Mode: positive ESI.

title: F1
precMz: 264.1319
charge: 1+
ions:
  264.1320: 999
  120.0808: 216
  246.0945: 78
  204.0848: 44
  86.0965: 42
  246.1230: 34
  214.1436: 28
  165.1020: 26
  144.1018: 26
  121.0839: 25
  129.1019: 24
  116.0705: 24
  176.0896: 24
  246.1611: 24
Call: Ion formula C11H19N3NaO3+; adduct and structure open. Likely class: Carboxylic acids and derivatives. This ion alone may not settle the call. Estimated probability 0.96. Retention 96 s.

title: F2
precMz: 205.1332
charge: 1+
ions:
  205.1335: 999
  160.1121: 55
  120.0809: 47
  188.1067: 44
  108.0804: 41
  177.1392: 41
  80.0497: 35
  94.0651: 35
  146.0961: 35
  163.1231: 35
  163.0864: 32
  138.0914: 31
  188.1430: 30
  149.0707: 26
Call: Main product ions: 160.1121 C11H14N+, 120.0809 C8H10N+. Ion formula C12H17N2O+; adduct and structure open. Estimated probability 0.99. Retention 169 s.

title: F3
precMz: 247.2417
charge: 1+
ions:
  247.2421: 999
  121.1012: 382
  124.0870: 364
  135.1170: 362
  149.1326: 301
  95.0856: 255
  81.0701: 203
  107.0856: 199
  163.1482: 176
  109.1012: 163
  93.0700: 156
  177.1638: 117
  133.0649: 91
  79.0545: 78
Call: Ion formula C18H31+; adduct and structure open. Estimated probability 1.00. Retention 340 s.

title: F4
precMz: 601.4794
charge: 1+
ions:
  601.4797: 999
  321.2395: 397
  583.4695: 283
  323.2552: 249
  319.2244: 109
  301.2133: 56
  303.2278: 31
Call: C36H66NaO5+; most likely C36H66O5 as [M+Na]+. No structure assigned. Estimated probability 0.91. Retention 463 s.

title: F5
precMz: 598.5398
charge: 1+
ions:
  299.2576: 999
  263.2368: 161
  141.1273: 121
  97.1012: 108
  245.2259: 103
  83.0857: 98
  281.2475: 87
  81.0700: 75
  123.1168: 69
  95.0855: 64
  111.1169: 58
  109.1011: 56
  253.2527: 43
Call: Fragment formulas: 299.2576 C18H35O3+, 263.2368 C18H31O+, 141.1273 C9H17O+, 97.1012 C7H13+. C36H72NO5+; most likely C36H68O5 as [M+NH4]+. No structure assigned. Estimated probability 0.89. Retention 486 s.

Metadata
Source: Homo sapiens
MS platform: Q Exactive
Method: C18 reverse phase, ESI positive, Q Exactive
Extract: methanol-water (1:1)
Material: tooth powder
Clinical group: no disease reported
Dataset: phase2 1000 teeth
Repository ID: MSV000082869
